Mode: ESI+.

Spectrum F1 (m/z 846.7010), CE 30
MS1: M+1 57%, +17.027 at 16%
strong (>30%): 268.263 [C17H34NO+] 666.638 [C42H84NO4+ (loss of C6H12O6)]
medium (5-30%): 184.073 250.253 [C17H32N+] 251.236 [C17H31O+] 286.274 [C17H36NO2+] 398.397 648.632 667.648 684.646
Call: C48H96NO10+; most likely C48H95NO10 as [M+H]+. No structure assigned. Likely class: Sphingolipids. (p = 0.99). Observed at 17.3 min.

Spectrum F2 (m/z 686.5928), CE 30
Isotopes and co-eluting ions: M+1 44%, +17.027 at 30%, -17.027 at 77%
strong (>30%): 81.034 [C5H5O+] 111.044 [C6H7O2+] 129.054 [C6H9O3+] 244.143 413.323 651.559 668.645
Call: C40H80NO7+; most likely C40H76O7 as [M+NH4]+. No structure assigned. (p = 0.93). Observed at 17.3 min.
Candidates for C40H76O7 [M+NH4]+, with the chance of each: CCCCCCCCCCCCCCCCCC(=O)OCC(OC(=O)CCCCCCCCCCCCCCC)C1OCC(O)C1O (in silico) (0.05) | CCCCCCCCCCCCCCCCCC(=O)OC1C(O)COC1C(CO)OC(=O)CCCCCCCCCCCCCCC (0.05) | CCCCCCCCCCCCCCCCCC(=O)OC(COC(=O)CCCCCCCCCCCCCCC)C1OCC(O)C1O (in silico) (0.05) | CCCCCCCCCCCCCCCCCC(=O)OCC(O)C1OCC(OC(=O)CCCCCCCCCCCCCCC)C1O (0.04) | CCCCCCCCCCCCCCCCCC(=O)OC(CO)C1OCC(O)C1OC(=O)CCCCCCCCCCCCCCC (0.04) | none of these (0.77)

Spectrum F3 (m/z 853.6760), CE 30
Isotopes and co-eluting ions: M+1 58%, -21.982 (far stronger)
strong (>30%): 670.614 794.601 [C44H86NNaO7P+ (loss of C3H9N)] 853.670 [C47H95N2NaO7P+ precursor]
medium (5-30%): 184.073 252.896 275.913 566.145 851.625
Call: [M+Na]+ of SM 42:1;O3, C47H95N2O7P. (p = 0.94). Observed at 17.3 min.

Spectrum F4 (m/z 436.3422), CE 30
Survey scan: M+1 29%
strong (>30%): 149.023 [C8H5O3+]
medium (5-30%): 59.060 71.085 [C5H11+] 74.097 167.034 [C8H7O4+] 229.086 317.014 407.759
Call: C26H46NO4+; most likely C26H42O4 as [M+NH4]+. No structure assigned. Likely class: Benzene and substituted derivatives. (p = 0.94). Observed at 17.3 min.

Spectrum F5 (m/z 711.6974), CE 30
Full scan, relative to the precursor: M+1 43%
strong (>30%): 88.112 [C5H14N+] 113.059 [C6H9O2+] 173.081 [C8H13O4+]
medium (5-30%): 83.049 [C5H7O+] 85.065 [C5H9O+] 95.049 [C6H7O+] 109.101 [C8H13+]
weak (<5%): 314.162 633.086
Call: Level 4: C44H91N2O4+. Observed at 17.3 min.

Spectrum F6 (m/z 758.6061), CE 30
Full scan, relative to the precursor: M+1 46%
strong (>30%): 83.086 [C6H11+] 97.101 [C7H13+] 184.074 [C5H15NO4P+] 617.587 [C41H77O3+ (loss of C2H8NO4P)]
medium (5-30%): 85.101 [C6H13+] 95.085 [C7H11+] 561.633 [C40H81+ (loss of C3H4NO7P)] 600.608 [C41H78NO+ (loss of C2H7O6P)] 618.615 [C41H80NO2+ (loss of C2H5O5P)] 713.245
Call: The ion is C43H85NO7P+. Likely class: Glycerophospholipids. (p = 0.92). Observed at 17.3 min.

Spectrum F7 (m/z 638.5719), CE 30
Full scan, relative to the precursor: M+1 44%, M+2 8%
strong (>30%): 250.253 [C17H32N+] 268.263 [C17H34NO+] 286.274 [C17H36NO2+] 325.274 [C20H37O3+] 337.274 339.288 [C21H39O3+] 341.305 [C21H41O3+] 353.306 603.533 [C39H71O4+ (loss of H2O + NH3)] 620.596
Call: The ion is C39H76NO5+. Likely class: Glycerolipids. (p = 1.00). Observed at 17.3 min.

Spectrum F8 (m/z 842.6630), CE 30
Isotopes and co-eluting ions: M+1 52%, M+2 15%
strong (>30%): 184.073 [C5H15NO4P+]
weak (<5%): 156.138 842.664 [C48H93NO8P+ precursor]
Call: Lipid: PC 40:2 (C48H92NO8P, [M+H]+). Sum composition; the individual chains are not resolved. Observed at 17.3 min.

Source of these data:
Organism: Caenorhabditis elegans
MS platform: Thermo Orbitrap ID-X Tribrid
Run details: genotype: wild type; material: whole worms (day 1 adults); medium: NGM plates with OP50, 51 mM NaCl; method: positive mode lipidomics, C18; time: day 1 adult; chromatography: Reversed phase; Thermo Accucore Vanquish C18+ UHPLC (100 x 2.1mm, 1.5um)
Study: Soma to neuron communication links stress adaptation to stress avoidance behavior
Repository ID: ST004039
